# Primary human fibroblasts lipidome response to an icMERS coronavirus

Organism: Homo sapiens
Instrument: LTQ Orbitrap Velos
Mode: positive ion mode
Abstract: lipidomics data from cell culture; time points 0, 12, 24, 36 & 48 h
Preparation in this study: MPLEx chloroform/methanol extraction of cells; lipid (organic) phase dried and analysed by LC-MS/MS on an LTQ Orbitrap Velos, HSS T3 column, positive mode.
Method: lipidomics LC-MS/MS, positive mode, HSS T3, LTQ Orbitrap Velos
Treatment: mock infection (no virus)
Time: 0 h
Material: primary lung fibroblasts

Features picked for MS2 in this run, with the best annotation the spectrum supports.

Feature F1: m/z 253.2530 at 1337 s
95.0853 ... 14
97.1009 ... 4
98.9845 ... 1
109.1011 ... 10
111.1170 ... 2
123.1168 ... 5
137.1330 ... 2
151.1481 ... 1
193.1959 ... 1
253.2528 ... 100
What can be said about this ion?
Composition C17H33O+; not identified further.
Annotated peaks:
  95.0853 C7H11+
  97.1009 C7H13+
  109.1011 C8H13+
  111.1170 C8H15+
  123.1168 C9H15+
  137.1330 C10H17+
  151.1481 C11H19+
  193.1959 C14H25+
  253.2528 C17H33O+ precursor
Chance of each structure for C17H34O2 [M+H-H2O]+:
  1-hydroxyheptadecan-4-one, CCCCCCCCCCCCCC(=O)CCCO, p=0.11
  2-hydroxyheptadecan-4-one, CCCCCCCCCCCCCC(=O)CC(C)O, p=0.09
  4-hydroxyheptadecan-6-one, CCCCCCCCCCCC(=O)CC(O)CCC, p=0.09
  FA 17:0, CCCCCCCCCCCCCCCCC(=O)O, p=0.05
  not listed, p=0.66

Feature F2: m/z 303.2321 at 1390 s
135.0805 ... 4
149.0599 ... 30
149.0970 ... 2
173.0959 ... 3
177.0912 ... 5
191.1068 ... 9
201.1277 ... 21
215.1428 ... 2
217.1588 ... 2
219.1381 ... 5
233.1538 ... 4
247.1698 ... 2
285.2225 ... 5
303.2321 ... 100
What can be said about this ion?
Composition C20H31O2+; not identified further.
Annotated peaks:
  135.0805 C9H11O+
  149.0599 C9H9O2+
  149.0970 C10H13O+
  173.0959 C12H13O+
  177.0912 C11H13O2+
  191.1068 C12H15O2+
  201.1277 C14H17O+
  215.1428 C15H19O+
  217.1588 C15H21O+
  219.1381 C14H19O2+
  233.1538 C15H21O2+
  247.1698 C16H23O2+
  285.2225 C20H29O+
  303.2321 C20H31O2+ precursor

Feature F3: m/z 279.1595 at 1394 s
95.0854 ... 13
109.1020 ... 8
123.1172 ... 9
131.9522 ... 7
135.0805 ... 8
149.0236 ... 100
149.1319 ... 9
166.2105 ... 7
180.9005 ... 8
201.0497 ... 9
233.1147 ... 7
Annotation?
Ion C16H23O4+, likely [M+H]+ of C16H22O4; structure open. Class: Benzene and substituted derivatives.
Annotated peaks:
  95.0854 C7H11+
  109.1020 C8H13+
  123.1172 C9H15+
  135.0805 C9H11O+
  149.0236 C8H5O3+
  149.1319 C11H17+
Chance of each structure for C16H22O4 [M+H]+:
  Dibutyl phthalate, CCCCOC(=O)c1ccccc1C(=O)OCCCC, p=0.35
  Octyl hydrogen phthalate, CCCCCCCCOC(=O)c1ccccc1C(=O)O, p=0.03
  not listed, p=0.62

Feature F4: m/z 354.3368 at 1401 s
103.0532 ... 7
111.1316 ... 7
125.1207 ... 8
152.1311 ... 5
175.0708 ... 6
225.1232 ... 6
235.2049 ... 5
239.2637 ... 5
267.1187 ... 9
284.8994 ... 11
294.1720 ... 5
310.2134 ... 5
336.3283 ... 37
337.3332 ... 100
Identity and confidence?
Composition C22H44NO2+; not identified further.

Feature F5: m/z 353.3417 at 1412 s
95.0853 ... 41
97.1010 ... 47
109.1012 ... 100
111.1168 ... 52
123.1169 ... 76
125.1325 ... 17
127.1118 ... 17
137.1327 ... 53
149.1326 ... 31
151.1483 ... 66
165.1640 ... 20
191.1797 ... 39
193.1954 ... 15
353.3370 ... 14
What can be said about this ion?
Ion C23H45O2+, likely [M+H]+ of C23H44O2; structure open.
Annotated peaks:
  95.0853 C7H11+
  97.1010 C7H13+
  109.1012 C8H13+
  111.1168 C8H15+
  123.1169 C9H15+
  125.1325 C9H17+
  127.1118 C8H15O+
  137.1327 C10H17+
  149.1326 C11H17+
  151.1483 C11H19+
  165.1640 C12H21+
  191.1797 C14H23+
  193.1954 C14H25+

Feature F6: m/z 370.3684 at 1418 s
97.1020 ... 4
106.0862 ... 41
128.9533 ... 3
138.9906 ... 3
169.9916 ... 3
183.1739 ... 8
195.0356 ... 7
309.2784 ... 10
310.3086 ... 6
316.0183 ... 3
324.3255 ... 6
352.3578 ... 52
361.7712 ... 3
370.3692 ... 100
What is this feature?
Composition C23H48NO2+; not identified further.
Annotated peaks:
  97.1020 C7H13+
  106.0862 C4H12NO2+
  183.1739 C12H23O+
  310.3086 C20H40NO+
  324.3255 C21H42NO+
  352.3578 C23H46NO+
  370.3692 C23H48NO2+ precursor

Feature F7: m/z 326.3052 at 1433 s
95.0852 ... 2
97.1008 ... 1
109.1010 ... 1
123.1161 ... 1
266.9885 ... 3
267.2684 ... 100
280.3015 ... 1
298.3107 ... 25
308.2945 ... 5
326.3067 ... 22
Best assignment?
Ion C20H40NO2+, likely [M+H]+ of C20H39NO2; structure open.
Annotated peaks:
  267.2684 C18H35O+
  298.3107 C19H40NO+
  308.2945 C20H38NO+
  326.3067 C20H40NO2+ precursor
Chance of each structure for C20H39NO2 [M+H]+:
  N-(2-oxoethyl)octadecanamide, CCCCCCCCCCCCCCCCCC(=O)NCC=O, p=0.26
  not listed, p=0.74

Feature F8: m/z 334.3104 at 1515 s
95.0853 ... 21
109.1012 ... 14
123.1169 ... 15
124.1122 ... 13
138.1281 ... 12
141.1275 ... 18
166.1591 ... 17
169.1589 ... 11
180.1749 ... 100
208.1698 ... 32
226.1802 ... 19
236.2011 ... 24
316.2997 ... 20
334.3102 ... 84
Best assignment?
Composition C22H40NO+; not identified further.
Annotated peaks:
  95.0853 C7H11+
  109.1012 C8H13+
  123.1169 C9H15+
  124.1122 C8H14N+
  138.1281 C9H16N+
  141.1275 C9H17O+
  166.1591 C11H20N+
  169.1589 C11H21O+
  180.1749 C12H22N+
  208.1698 C13H22NO+
  236.2011 C15H26NO+
  316.2997 C22H38N+
  334.3102 C22H40NO+ precursor

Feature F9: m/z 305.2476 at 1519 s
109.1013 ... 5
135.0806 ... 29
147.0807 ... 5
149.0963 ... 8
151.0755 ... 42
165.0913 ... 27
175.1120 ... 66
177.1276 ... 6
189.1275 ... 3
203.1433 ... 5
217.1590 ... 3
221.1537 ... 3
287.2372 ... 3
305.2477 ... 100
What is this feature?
Composition C20H33O2+; not identified further.
Annotated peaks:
  109.1013 C8H13+
  135.0806 C9H11O+
  147.0807 C10H11O+
  149.0963 C10H13O+
  151.0755 C9H11O2+
  165.0913 C10H13O2+
  175.1120 C12H15O+
  177.1276 C12H17O+
  203.1433 C14H19O+
  217.1590 C15H21O+
  221.1537 C14H21O2+
  287.2372 C20H31O+
  305.2477 C20H33O2+ precursor

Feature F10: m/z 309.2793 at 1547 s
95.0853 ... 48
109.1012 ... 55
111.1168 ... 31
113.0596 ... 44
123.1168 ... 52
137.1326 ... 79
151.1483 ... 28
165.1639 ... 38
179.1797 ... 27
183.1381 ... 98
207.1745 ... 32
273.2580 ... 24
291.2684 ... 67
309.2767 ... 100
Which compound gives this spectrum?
Composition C20H37O2+; not identified further.
Annotated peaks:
  95.0853 C7H11+
  109.1012 C8H13+
  111.1168 C8H15+
  113.0596 C6H9O2+
  123.1168 C9H15+
  137.1326 C10H17+
  151.1483 C11H19+
  165.1639 C12H21+
  179.1797 C13H23+
  183.1381 C11H19O2+
  207.1745 C14H23O+
  273.2580 C20H33+
  291.2684 C20H35O+
  309.2767 C20H37O2+ precursor

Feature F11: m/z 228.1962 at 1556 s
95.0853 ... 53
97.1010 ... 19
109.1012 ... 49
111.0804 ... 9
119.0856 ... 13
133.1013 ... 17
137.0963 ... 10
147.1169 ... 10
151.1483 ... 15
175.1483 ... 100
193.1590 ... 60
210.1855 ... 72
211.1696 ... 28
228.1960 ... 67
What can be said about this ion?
Composition C13H26NO2+; not identified further. Class: Fatty Acyls.
Annotated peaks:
  95.0853 C7H11+
  97.1010 C7H13+
  109.1012 C8H13+
  111.0804 C7H11O+
  119.0856 C9H11+
  133.1013 C10H13+
  147.1169 C11H15+
  151.1483 C11H19+
  175.1483 C13H19+
  193.1590 C13H21O+
  210.1855 C13H24NO+
  211.1696 C13H23O2+
  228.1960 C13H26NO2+ precursor

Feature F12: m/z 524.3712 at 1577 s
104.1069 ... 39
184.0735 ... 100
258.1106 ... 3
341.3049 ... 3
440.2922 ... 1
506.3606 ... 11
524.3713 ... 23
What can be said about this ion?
[M+H]+ of LPC 18:0, C26H54NO7P (rule-based lipid annotation).
Annotated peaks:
  104.1069 C5H14NO+
  184.0735 C5H15NO4P+
  506.3606 C26H53NO6P+
  524.3713 C26H55NO7P+ precursor

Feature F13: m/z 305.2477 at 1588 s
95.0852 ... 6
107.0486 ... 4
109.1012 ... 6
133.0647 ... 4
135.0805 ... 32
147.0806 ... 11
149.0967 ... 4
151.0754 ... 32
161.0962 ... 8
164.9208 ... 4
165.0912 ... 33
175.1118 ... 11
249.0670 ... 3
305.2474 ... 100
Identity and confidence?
Ion C20H33O2+, likely [M+H]+ of C20H32O2; structure open.
Annotated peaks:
  95.0852 C7H11+
  107.0486 C7H7O+
  109.1012 C8H13+
  133.0647 C9H9O+
  135.0805 C9H11O+
  147.0806 C10H11O+
  149.0967 C10H13O+
  151.0754 C9H11O2+
  161.0962 C11H13O+
  165.0912 C10H13O2+
  175.1118 C12H15O+
  305.2474 C20H33O2+ precursor

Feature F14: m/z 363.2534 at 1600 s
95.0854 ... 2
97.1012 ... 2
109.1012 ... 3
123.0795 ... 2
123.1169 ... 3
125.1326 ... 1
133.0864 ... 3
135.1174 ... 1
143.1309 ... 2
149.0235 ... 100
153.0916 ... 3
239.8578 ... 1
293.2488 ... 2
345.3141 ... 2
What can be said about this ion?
Ion C22H35O4+, likely [M+H]+ of C22H34O4; structure open. Class: Benzene and substituted derivatives.
Annotated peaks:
  149.0235 C8H5O3+
Chance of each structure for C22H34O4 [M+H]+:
  Diheptyl phthalate, CCCCCCCOC(=O)c1ccccc1C(=O)OCCCCCCC, p=0.09
  2-tetradecoxycarbonylbenzoic acid, CCCCCCCCCCCCCCOC(=O)c1ccccc1C(=O)O, p=0.05
  Diisoheptyl phthalate, CC(C)CCCCOC(=O)c1ccccc1C(=O)OCCCCC(C)C, p=0.04
  not listed, p=0.82

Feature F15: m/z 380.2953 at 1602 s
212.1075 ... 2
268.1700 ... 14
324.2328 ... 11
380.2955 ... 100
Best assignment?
Ion C26H38NO+, likely [M+H]+ of C26H37NO; structure open.
Annotated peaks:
  212.1075 C14H14NO+
  268.1700 C18H22NO+
  324.2328 C22H30NO+
  380.2955 C26H38NO+ precursor
Chance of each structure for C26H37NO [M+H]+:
  2-phenyl-N-(2,4,6-tritert-butylphenyl)acetamide, CC(C)(C)c1cc(C(C)(C)C)c(NC(=O)Cc2ccccc2)c(C(C)(C)C)c1, p=0.22
  Cc1ccc(C(=O)Nc2c(C(C)(C)C)cc(C(C)(C)C)cc2C(C)(C)C)cc1 (in silico), p=0.04
  not listed, p=0.74

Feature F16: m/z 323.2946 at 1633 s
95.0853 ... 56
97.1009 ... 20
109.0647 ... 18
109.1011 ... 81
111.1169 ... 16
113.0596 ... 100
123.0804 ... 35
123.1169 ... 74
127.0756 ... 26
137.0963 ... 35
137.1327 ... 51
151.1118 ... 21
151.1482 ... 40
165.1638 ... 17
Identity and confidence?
Ion C21H39O2+, likely [M+H]+ of C21H38O2; structure open.
Annotated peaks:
  95.0853 C7H11+
  97.1009 C7H13+
  109.0647 C7H9O+
  109.1011 C8H13+
  111.1169 C8H15+
  113.0596 C6H9O2+
  123.0804 C8H11O+
  123.1169 C9H15+
  127.0756 C7H11O2+
  137.0963 C9H13O+
  137.1327 C10H17+
  151.1118 C10H15O+
  151.1482 C11H19+
  165.1638 C12H21+
Chance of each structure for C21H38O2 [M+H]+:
  3-Hexadecyl-5-methylfuran-2(5H)-one, CCCCCCCCCCCCCCCCC1=CC(C)OC1=O, p=0.16
  not listed, p=0.84

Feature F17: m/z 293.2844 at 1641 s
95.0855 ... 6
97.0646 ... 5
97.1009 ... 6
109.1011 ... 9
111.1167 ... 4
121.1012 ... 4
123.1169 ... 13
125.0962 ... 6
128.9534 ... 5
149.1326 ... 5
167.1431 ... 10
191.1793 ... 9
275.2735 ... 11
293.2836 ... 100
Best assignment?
Composition C20H37O+; not identified further.
Annotated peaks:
  95.0855 C7H11+
  97.0646 C6H9O+
  97.1009 C7H13+
  109.1011 C8H13+
  111.1167 C8H15+
  121.1012 C9H13+
  123.1169 C9H15+
  125.0962 C8H13O+
  149.1326 C11H17+
  167.1431 C11H19O+
  191.1793 C14H23+
  275.2735 C20H35+
  293.2836 C20H37O+ precursor

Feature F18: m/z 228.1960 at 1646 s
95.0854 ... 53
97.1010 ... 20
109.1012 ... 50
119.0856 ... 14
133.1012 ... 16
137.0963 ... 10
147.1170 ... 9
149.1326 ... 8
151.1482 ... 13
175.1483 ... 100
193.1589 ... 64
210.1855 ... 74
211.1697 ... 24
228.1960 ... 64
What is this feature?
Composition C13H26NO2+; not identified further. Class: Fatty Acyls.
Annotated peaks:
  95.0854 C7H11+
  97.1010 C7H13+
  109.1012 C8H13+
  119.0856 C9H11+
  133.1012 C10H13+
  147.1170 C11H15+
  149.1326 C11H17+
  151.1482 C11H19+
  175.1483 C13H19+
  193.1589 C13H21O+
  210.1855 C13H24NO+
  211.1697 C13H23O2+
  228.1960 C13H26NO2+ precursor

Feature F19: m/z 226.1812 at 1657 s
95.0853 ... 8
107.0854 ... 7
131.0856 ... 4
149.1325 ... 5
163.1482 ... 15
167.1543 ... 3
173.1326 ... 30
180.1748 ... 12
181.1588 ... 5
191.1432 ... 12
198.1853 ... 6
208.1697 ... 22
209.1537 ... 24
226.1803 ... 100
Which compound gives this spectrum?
Composition C13H24NO2+; not identified further.
Annotated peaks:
  95.0853 C7H11+
  107.0854 C8H11+
  131.0856 C10H11+
  149.1325 C11H17+
  163.1482 C12H19+
  173.1326 C13H17+
  180.1748 C12H22N+
  181.1588 C12H21O+
  191.1432 C13H19O+
  198.1853 C12H24NO+
  208.1697 C13H22NO+
  209.1537 C13H21O2+
  226.1803 C13H24NO2+ precursor

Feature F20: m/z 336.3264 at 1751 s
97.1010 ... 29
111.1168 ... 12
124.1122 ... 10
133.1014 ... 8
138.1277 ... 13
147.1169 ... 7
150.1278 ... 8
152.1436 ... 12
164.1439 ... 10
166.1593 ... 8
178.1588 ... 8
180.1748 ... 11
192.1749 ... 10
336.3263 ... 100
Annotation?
Ion C22H42NO+, likely [M+H]+ of C22H41NO; structure open.
Annotated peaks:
  97.1010 C7H13+
  111.1168 C8H15+
  124.1122 C8H14N+
  133.1014 C10H13+
  138.1277 C9H16N+
  147.1169 C11H15+
  150.1278 C10H16N+
  152.1436 C10H18N+
  164.1439 C11H18N+
  166.1593 C11H20N+
  178.1588 C12H20N+
  180.1748 C12H22N+
  192.1749 C13H22N+
  336.3263 C22H42NO+ precursor

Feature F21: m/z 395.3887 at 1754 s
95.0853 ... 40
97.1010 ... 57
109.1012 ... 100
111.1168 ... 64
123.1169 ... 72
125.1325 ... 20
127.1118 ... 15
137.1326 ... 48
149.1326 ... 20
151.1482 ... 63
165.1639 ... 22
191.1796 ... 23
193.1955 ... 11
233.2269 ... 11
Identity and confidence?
Ion C26H51O2+, likely [M+H]+ of C26H50O2; structure open.
Annotated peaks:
  95.0853 C7H11+
  97.1010 C7H13+
  109.1012 C8H13+
  111.1168 C8H15+
  123.1169 C9H15+
  125.1325 C9H17+
  127.1118 C8H15O+
  137.1326 C10H17+
  149.1326 C11H17+
  151.1482 C11H19+
  165.1639 C12H21+
  191.1796 C14H23+
  193.1955 C14H25+

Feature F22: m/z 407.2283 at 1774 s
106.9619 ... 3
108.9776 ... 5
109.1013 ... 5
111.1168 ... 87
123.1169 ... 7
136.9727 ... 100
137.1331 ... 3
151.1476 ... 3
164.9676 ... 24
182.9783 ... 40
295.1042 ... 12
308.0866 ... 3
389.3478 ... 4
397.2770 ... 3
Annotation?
Ion C20H39O4S2+, likely [M+H]+ of C20H38O4S2; structure open.
Annotated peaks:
  108.9776 C2H5OS2+
  109.1013 C8H13+
  111.1168 C8H15+
  123.1169 C9H15+
  136.9727 C3H5O2S2+
  164.9676 C4H5O3S2+
  182.9783 C4H7O4S2+
  295.1042 C12H23O4S2+
Chance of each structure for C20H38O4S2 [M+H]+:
  CCCCC(CC)COC(=O)CSSCC(=O)OCC(CC)CCCC, p=0.26
  CC(C)CCCCCOC(=O)CSSCC(=O)OCCCCCC(C)C, p=0.12
  octyl 2-[(2-octoxy-2-oxoethyl)disulfanyl]acetate, CCCCCCCCOC(=O)CSSCC(=O)OCCCCCCCC, p=0.06
  not listed, p=0.56

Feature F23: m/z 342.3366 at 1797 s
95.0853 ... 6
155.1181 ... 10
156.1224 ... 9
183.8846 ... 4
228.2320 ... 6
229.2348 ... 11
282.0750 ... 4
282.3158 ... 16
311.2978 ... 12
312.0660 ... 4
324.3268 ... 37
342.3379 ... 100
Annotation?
Ion C21H44NO2+, likely [M+H]+ of C21H43NO2; structure open.
Annotated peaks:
  95.0853 C7H11+
  228.2320 C14H30NO+
  282.3158 C19H40N+
  324.3268 C21H42NO+
  342.3379 C21H44NO2+ precursor

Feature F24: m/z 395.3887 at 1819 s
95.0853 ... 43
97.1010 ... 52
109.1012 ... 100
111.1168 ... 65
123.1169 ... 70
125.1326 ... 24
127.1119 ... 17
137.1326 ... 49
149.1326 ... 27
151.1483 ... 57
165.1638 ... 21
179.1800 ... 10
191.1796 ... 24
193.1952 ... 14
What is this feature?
Ion C26H51O2+, likely [M+H]+ of C26H50O2; structure open.
Annotated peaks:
  95.0853 C7H11+
  97.1010 C7H13+
  109.1012 C8H13+
  111.1168 C8H15+
  123.1169 C9H15+
  125.1326 C9H17+
  127.1119 C8H15O+
  137.1326 C10H17+
  149.1326 C11H17+
  151.1483 C11H19+
  165.1638 C12H21+
  179.1800 C13H23+
  191.1796 C14H23+
  193.1952 C14H25+

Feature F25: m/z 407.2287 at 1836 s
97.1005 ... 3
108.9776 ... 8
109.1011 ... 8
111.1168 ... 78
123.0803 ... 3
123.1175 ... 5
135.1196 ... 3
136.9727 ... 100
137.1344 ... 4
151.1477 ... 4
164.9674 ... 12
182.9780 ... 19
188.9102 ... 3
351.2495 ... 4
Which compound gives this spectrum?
Ion C20H39O4S2+, likely [M+H]+ of C20H38O4S2; structure open.
Annotated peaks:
  108.9776 C2H5OS2+
  109.1011 C8H13+
  111.1168 C8H15+
  123.1175 C9H15+
  136.9727 C3H5O2S2+
  151.1477 C11H19+
  164.9674 C4H5O3S2+
  182.9780 C4H7O4S2+
Chance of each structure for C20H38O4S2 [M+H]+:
  CCCCC(CC)COC(=O)CSSCC(=O)OCC(CC)CCCC, p=0.26
  CC(C)CCCCCOC(=O)CSSCC(=O)OCCCCCC(C)C, p=0.12
  octyl 2-[(2-octoxy-2-oxoethyl)disulfanyl]acetate, CCCCCCCCOC(=O)CSSCC(=O)OCCCCCCCC, p=0.06
  not listed, p=0.56

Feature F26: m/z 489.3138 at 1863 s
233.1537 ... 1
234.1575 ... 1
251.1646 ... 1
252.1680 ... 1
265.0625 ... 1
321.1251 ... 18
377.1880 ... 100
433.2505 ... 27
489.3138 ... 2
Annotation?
Ion C29H46O4P+, likely [M+H]+ of C29H45O4P; structure open.
Annotated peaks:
  321.1251 C17H22O4P+
  377.1880 C21H30O4P+
  433.2505 C25H38O4P+
  489.3138 C29H46O4P+ precursor
Chance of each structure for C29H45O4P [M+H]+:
  bis(2,4-ditert-butylphenyl) methyl phosphate, COP(=O)(Oc1ccc(C(C)(C)C)cc1C(C)(C)C)Oc1ccc(C(C)(C)C)cc1C(C)(C)C, p=0.31
  not listed, p=0.69

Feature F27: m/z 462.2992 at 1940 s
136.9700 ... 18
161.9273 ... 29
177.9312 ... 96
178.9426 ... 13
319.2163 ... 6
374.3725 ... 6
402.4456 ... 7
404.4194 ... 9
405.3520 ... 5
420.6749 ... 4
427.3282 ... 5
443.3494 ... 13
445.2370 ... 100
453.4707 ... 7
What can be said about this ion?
Unknown.

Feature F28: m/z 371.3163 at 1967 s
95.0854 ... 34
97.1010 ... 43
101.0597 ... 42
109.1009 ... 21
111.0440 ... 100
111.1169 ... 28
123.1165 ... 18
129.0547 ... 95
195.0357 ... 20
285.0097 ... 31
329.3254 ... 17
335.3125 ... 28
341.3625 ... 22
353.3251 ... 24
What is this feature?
Ion C22H43O4+, likely [M+H]+ of C22H42O4; structure open. Class: Fatty Acyls.
Annotated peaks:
  95.0854 C7H11+
  97.1010 C7H13+
  101.0597 C5H9O2+
  109.1009 C8H13+
  111.0440 C6H7O2+
  111.1169 C8H15+
  123.1165 C9H15+
  129.0547 C6H9O3+
Chance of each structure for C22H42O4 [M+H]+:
  Di(2-ethylhexyl) adipate, CCCCC(CC)COC(=O)CCCCC(=O)OCC(CC)CCCC, p=0.15
  6-hexadecoxy-6-oxohexanoic acid, CCCCCCCCCCCCCCCCOC(=O)CCCCC(=O)O, p=0.10
  6-(2-hexyldecoxy)-6-oxohexanoic acid, CCCCCCCCC(CCCCCC)COC(=O)CCCCC(=O)O, p=0.04
  Dioctyl adipate, CCCCCCCCOC(=O)CCCCC(=O)OCCCCCCCC, p=0.03
  not listed, p=0.68

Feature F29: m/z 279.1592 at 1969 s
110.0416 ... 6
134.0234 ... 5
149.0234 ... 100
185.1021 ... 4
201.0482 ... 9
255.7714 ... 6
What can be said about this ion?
Ion C16H23O4+, likely [M+H]+ of C16H22O4; structure open. Class: Benzene and substituted derivatives.
Annotated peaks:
  149.0234 C8H5O3+
Chance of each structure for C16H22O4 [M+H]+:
  Diisobutyl phthalate, CC(C)COC(=O)c1ccccc1C(=O)OCC(C)C, p=0.30
  Octyl hydrogen phthalate, CCCCCCCCOC(=O)c1ccccc1C(=O)O, p=0.06
  Dibutyl phthalate, CCCCOC(=O)c1ccccc1C(=O)OCCCC, p=0.06
  not listed, p=0.58

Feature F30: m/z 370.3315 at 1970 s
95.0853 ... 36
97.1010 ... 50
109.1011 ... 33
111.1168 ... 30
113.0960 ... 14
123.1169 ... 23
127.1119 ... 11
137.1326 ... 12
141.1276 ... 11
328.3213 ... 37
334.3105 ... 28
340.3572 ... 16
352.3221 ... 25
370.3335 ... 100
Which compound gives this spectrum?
Ion C22H44NO3+, likely [M+H]+ of C22H43NO3; structure open.
Annotated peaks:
  95.0853 C7H11+
  97.1010 C7H13+
  109.1011 C8H13+
  111.1168 C8H15+
  113.0960 C7H13O+
  123.1169 C9H15+
  127.1119 C8H15O+
  137.1326 C10H17+
  141.1276 C9H17O+
  328.3213 C20H42NO2+
  334.3105 C22H40NO+
  352.3221 C22H42NO2+
  370.3335 C22H44NO3+ precursor
